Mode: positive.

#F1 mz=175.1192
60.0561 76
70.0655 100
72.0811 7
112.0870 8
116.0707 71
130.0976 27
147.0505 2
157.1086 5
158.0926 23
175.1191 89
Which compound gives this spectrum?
Level 2: Arginine | C6H14N4O2 | [M+H]+ | NC(CCCNC(=N)N)C(=O)O. Class: Organic acids and derivatives > Carboxylic acids and derivatives. Eluted at 19 s.
Peak assignments: 70.0655 C4H8N+ | 72.0811 C4H10N+ | 112.0870 C5H10N3+ (CH5NO2 lost) | 116.0707 C5H10NO2+ (CH5N3 lost) | 130.0976 C5H12N3O+ (CH3NO lost) | 157.1086 C6H13N4O+ (H2O lost) | 158.0926 C6H12N3O2+ (NH3 lost) | 175.1191 precursor

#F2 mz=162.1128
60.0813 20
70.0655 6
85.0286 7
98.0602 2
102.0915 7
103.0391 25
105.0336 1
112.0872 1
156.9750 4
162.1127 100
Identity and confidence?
Ion formula C7H16NO3+; adduct and structure open. Estimated probability 1.00. Eluted at 20 s.
Peak assignments: 60.0813 C3H10N+ | 70.0655 C4H8N+ (C3H8O3 lost) | 85.0286 C4H5O2+ (C3H11NO lost) | 98.0602 C5H8NO+ (C2H8O2 lost) | 102.0915 C5H12NO+ (C2H4O2 lost) | 103.0391 C4H7O3+ (C3H9N lost) | 162.1127 precursor

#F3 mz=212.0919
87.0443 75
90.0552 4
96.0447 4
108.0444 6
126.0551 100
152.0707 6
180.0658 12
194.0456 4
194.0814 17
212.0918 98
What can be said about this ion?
Ion C10H14NO4+, likely [M+H]+ of C10H13NO4; structure open. Estimated probability 0.88. Eluted at 21 s.
Peak assignments: 87.0443 C4H7O2+ | 90.0552 C3H8NO2+ | 108.0444 C6H6NO+ | 126.0551 C6H8NO2+ (C4H6O2 lost) | 152.0707 C8H10NO2+ (C2H4O2 lost) | 180.0658 C9H10NO3+ (CH4O lost) | 194.0814 C10H12NO3+ (H2O lost) | 212.0918 precursor
Chance of each structure for C10H13NO4 [M+H]+: 4-(3-hydroxy-2-methyl-4-oxo-1-pyridinyl)butanoic acid, Cc1c(O)c(=O)ccn1CCCC(=O)O: 12% | 4-[5-hydroxy-2-(hydroxymethyl)pyridin-1-ium-1-yl]butanoate, O=C([O-])CCC[n+]1cc(O)ccc1CO: 4% | not listed: 84%

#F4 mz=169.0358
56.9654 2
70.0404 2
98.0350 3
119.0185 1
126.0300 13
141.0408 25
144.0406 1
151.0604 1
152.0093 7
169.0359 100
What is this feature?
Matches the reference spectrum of Uric acid. Formula C5H4N4O3, ion [M+H]+, structure [nH]1c(=O)[nH]c2c(=O)[nH]c(=O)[nH]c12. Compound class: Organoheterocyclic compounds > Imidazopyrimidines. Eluted at 22 s.
Peak assignments: 98.0350 C3H4N3O+ (C2HNO2 lost) | 126.0300 C4H4N3O2+ (HNCO lost) | 141.0408 C4H5N4O2+ (CO lost) | 169.0359 precursor

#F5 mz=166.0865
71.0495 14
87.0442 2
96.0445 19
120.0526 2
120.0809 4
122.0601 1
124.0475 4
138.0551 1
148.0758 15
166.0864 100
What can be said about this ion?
Ion formula C9H12NO2+; adduct and structure open. Estimated probability 0.99. Eluted at 23 s.
Peak assignments: 71.0495 C4H7O+ (C5H5NO lost) | 87.0442 C4H7O2+ (C5H5N lost) | 96.0445 C5H6NO+ (C4H6O lost) | 120.0809 C8H10N+ (CH2O2 lost) | 122.0601 C7H8NO+ (C2H4O lost) | 138.0551 C7H8NO2+ (C2H4 lost) | 148.0758 C9H10NO+ (H2O lost) | 166.0864 precursor

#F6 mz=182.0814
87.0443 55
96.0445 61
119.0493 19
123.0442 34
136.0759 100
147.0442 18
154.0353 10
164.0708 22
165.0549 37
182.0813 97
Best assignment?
Level 3: C9H11NO3 | [M+H]+ | Tyrosine or isomer | NC(Cc1ccc(O)cc1)C(=O)O. Class: Organic acids and derivatives > Carboxylic acids and derivatives. Eluted at 23 s.
Peak assignments: 119.0493 C8H7O+ (CH5NO2 lost) | 123.0442 C7H7O2+ (C2H5NO lost) | 136.0759 C8H10NO+ (CH2O2 lost) | 147.0442 C9H7O2+ (H2O + NH3 lost) | 165.0549 C9H9O3+ (NH3 lost) | 182.0813 precursor

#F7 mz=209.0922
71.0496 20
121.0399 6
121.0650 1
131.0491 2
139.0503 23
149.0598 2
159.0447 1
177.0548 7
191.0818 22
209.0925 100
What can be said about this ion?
Ion C10H13N2O3+, likely [M+H]+ of C10H12N2O3; structure open. Estimated probability 0.96. Eluted at 24 s.
Peak assignments: 71.0496 C4H7O+ | 121.0399 C6H5N2O+ (C4H8O2 lost) | 121.0650 C8H9O+ (C2H4N2O2 lost) | 131.0491 C9H7O+ (CH6N2O2 lost) | 139.0503 C6H7N2O2+ (C4H6O lost) | 149.0598 C9H9O2+ (CH4N2O lost) | 191.0818 C10H11N2O2+ (H2O lost) | 209.0925 precursor
Chance of each structure for C10H12N2O3 [M+H]+: 2-(butanoylamino)pyridine-3-carboxylic acid, CCCC(=O)Nc1ncccc1C(=O)O: 45% | 2-(2-methylpropanoylamino)pyridine-3-carboxylic acid, CC(C)C(=O)Nc1ncccc1C(=O)O: 17% | not listed: 38%

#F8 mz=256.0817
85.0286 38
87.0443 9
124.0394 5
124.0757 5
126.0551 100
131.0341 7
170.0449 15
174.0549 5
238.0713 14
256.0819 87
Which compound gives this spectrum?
Ion formula C11H14NO6+; adduct and structure open. Estimated probability 1.00. Eluted at 24 s.
Peak assignments: 85.0286 C4H5O2+ | 87.0443 C4H7O2+ | 124.0394 C6H6NO2+ | 124.0757 C7H10NO+ | 126.0551 C6H8NO2+ | 131.0341 C5H7O4+ | 170.0449 C7H8NO4+ (C4H6O2 lost) | 174.0549 C10H8NO2+ (CH6O4 lost) | 238.0713 C11H12NO5+ (H2O lost) | 256.0819 precursor
Chance of each structure for C11H13NO6 [M+H]+: 2-(3-hydroxy-2-methyl-4-oxo-1-pyridinyl)pentanedioic acid, Cc1c(O)c(=O)ccn1C(CCC(=O)O)C(=O)O: 13% | not listed: 87%

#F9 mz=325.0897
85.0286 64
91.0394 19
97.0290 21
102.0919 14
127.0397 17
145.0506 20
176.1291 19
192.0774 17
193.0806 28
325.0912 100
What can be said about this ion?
Ion formula C13H18NaO8+; adduct and structure open. Another ion of the same compound would help confirm this. Estimated probability 0.95. Eluted at 26 s.
Peak assignments: 85.0286 C4H5O2+ | 91.0394 C3H7O3+ | 97.0290 C5H5O2+ | 127.0397 C6H7O3+ | 145.0506 C6H9O4+ | 192.0774 C11H12O3+• | 325.0912 precursor

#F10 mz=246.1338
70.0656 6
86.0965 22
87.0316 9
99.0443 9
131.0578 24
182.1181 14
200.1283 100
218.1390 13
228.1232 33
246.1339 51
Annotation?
Ion formula C11H20NO5+; adduct and structure open. Likely class: Carboxylic acids and derivatives. Estimated probability 1.00. Eluted at 26 s.
Peak assignments: 70.0656 C4H8N+ | 86.0965 C5H12N+ | 99.0443 C5H7O2+ | 182.1181 C10H16NO2+ (CH2O2 + H2O lost) | 200.1283 C10H18NO3+ (CH2O2 lost) | 218.1390 C10H20NO4+ (CO lost) | 228.1232 C11H18NO4+ (H2O lost) | 246.1339 precursor

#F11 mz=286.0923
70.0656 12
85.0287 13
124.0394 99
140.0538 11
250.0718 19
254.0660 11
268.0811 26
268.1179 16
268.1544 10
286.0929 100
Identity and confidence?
Ion C12H16NO7+, likely [M+H]+ of C12H15NO7; structure open. Estimated probability 0.72. Eluted at 26 s.
Peak assignments: 70.0656 C4H8N+ | 85.0287 C4H5O2+ | 124.0394 C6H6NO2+ | 250.0718 C12H12NO5+ (2 H2O lost) | 254.0660 C11H12NO6+ (CH4O lost) | 268.0811 C12H14NO6+ (H2O lost) | 286.0929 precursor
Chance of each structure for C12H15NO7 [M+H]+: O=CC(O)C(O)C(O)C(O)COC(=O)c1ccncc1: 22% | not listed: 78%

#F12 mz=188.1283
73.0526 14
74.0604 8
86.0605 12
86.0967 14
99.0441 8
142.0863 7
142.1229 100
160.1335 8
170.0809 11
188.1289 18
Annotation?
Ion formula C9H18NO3+; adduct and structure open. Likely class: Carboxylic acids and derivatives. Estimated probability 0.99. Eluted at 27 s.
Peak assignments: 74.0604 C3H8NO+ | 86.0605 C4H8NO+ | 86.0967 C5H12N+ | 99.0441 C5H7O2+ (C4H11NO lost) | 142.0863 C7H12NO2+ (C2H6O lost) | 142.1229 C8H16NO+ (CH2O2 lost) | 160.1335 C8H18NO2+ (CO lost) | 188.1289 precursor
Chance of each structure for C9H19NO4 [M+H-H2O]+: CC(C)CC(NC(C)C(O)O)C(=O)O: 15% | CCC(C)C(NC(C)C(O)O)C(=O)O: 3% | not listed: 82%

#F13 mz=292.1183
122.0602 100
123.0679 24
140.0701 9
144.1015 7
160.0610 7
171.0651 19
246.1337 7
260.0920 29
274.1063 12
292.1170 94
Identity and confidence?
Ion formula C15H18NO5+; adduct and structure open. Estimated probability 0.99. Eluted at 28 s.
Peak assignments: 122.0602 C7H8NO+ | 123.0679 C7H9NO+• | 140.0701 C7H10NO2+ | 144.1015 C7H14NO2+ | 160.0610 C6H10NO4+ | 171.0651 C8H11O4+ | 260.0920 C14H14NO4+ (CH4O lost) | 292.1170 precursor

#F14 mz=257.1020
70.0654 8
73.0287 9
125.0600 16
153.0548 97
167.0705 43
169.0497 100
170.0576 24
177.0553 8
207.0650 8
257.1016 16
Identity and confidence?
Ion C12H17O6+, likely [M+H]+ of C12H16O6; structure open. Estimated probability 0.74. Eluted at 29 s.
Peak assignments: 73.0287 C3H5O2+ | 125.0600 C7H9O2+ | 153.0548 C8H9O3+ | 167.0705 C9H11O3+ (C3H6O3 lost) | 169.0497 C8H9O4+ (C4H8O2 lost) | 170.0576 C8H10O4+• | 177.0553 C10H9O3+ (C2H8O3 lost) | 207.0650 C11H11O4+ (CH6O2 lost) | 257.1016 precursor

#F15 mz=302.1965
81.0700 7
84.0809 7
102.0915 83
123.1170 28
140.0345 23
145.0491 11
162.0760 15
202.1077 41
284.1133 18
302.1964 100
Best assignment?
Ion C15H28NO5+, likely [M+H]+ of C15H27NO5; structure open. Estimated probability 0.94. Eluted at 29 s.
Peak assignments: 81.0700 C6H9+ | 84.0809 C5H10N+ | 102.0915 C5H12NO+ | 123.1170 C9H15+ | 140.0345 C6H6NO3+ | 145.0491 C6H9O4+ | 162.0760 C6H12NO4+ | 202.1077 C9H16NO4+ | 302.1964 precursor
Chance of each structure for C15H27NO5 [M+H]+: CC1(C)CC(O)CC(C)(C)N1CCOC(=O)CCC(=O)O: 30% | CC1(C)CC(OC(=O)CCC(=O)O)CC(C)(C)N1CCO: 30% | not listed: 40%

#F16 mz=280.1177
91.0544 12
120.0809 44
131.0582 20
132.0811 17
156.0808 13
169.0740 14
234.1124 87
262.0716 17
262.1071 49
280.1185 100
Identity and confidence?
Ion formula C14H18NO5+; adduct and structure open. Likely class: Carboxylic acids and derivatives. Estimated probability 1.00. Eluted at 30 s.
Peak assignments: 91.0544 C7H7+ | 120.0809 C8H10N+ | 132.0811 C9H10N+ | 156.0808 C11H10N+ | 169.0740 C8H11NO3+• | 234.1124 C13H16NO3+ (CH2O2 lost) | 262.1071 C14H16NO4+ (H2O lost) | 280.1185 precursor

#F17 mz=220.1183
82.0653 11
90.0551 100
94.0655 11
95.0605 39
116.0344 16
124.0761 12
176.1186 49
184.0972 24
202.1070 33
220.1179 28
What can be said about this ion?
pantothenic acid, CC(C)(CO)C(O)C(=O)NCCC(=O)O; C9H17NO5, [M+H]+. No standard was run. Estimated probability 0.90. Eluted at 30 s.
Peak assignments: 82.0653 C5H8N+ | 90.0551 C3H8NO2+ | 94.0655 C6H8N+ | 116.0344 C4H6NO3+ | 124.0761 C7H10NO+ (C2H8O4 lost) | 184.0972 C9H14NO3+ (2 H2O lost) | 202.1070 C9H16NO4+ (H2O lost) | 220.1179 precursor
Chance of each structure for C9H17NO5 [M+H]+: pantothenic acid, CC(C)(CO)C(O)C(=O)NCCC(=O)O: 90% | not listed: 10%

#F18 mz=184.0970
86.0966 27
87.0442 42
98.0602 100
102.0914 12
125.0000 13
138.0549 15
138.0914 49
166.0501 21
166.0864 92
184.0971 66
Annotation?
Ion formula C9H14NO3+; adduct and structure open. May be an in-source fragment. Estimated probability 1.00. Eluted at 32 s.
Peak assignments: 86.0966 C5H12N+ (C4H2O3 lost) | 87.0442 C4H7O2+ (C5H7NO lost) | 98.0602 C5H8NO+ (C4H6O2 lost) | 102.0914 C5H12NO+ (C4H2O2 lost) | 138.0549 C7H8NO2+ (C2H6O lost) | 138.0914 C8H12NO+ (CH2O2 lost) | 166.0864 C9H12NO2+ (H2O lost) | 184.0971 precursor

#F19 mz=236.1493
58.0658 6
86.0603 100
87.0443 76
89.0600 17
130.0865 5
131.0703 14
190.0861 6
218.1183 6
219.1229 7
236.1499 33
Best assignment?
Ion formula C10H22NO5+; adduct and structure open. Estimated probability 1.00. Eluted at 32 s.
Peak assignments: 58.0658 C3H8N+ | 86.0603 C4H8NO+ | 87.0443 C4H7O2+ | 89.0600 C4H9O2+ | 130.0865 C6H12NO2+ | 131.0703 C6H11O3+ | 219.1229 C10H19O5+ (NH3 lost) | 236.1499 precursor

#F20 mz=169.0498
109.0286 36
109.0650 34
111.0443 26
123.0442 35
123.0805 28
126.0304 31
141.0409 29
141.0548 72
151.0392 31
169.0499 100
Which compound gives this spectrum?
Precursor ion composition C8H9O4+; no structure assigned. Eluted at 33 s.
Peak assignments: 109.0286 C6H5O2+ (C2H4O2 lost) | 111.0443 C6H7O2+ (C2H2O2 lost) | 123.0442 C7H7O2+ (CH2O2 lost) | 126.0304 C6H6O3+• | 141.0548 C7H9O3+ (CO lost) | 151.0392 C8H7O3+ (H2O lost) | 169.0499 precursor

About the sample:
Source: Homo sapiens
Instrument: Q Exactive
Study design: Swab samples from skin, nasal cavity, saliva and stool of a single patient with a Staphylococcus aureus device infection were profiled by untargeted metabolomics during bacteriophage therapy added to antibiotics. The design follows the patient over time to see whether metabolite profiles change during therapy.
This injection: clinical group: Staphylococcus aureus device infection; time: day 7; method: C18 reverse phase, positive ESI, Q Exactive; material: skin swab; extract: ethanol-water (1:1); treatment: bacteriophage therapy with antibiotics
Title: Bacteriophage
Keywords: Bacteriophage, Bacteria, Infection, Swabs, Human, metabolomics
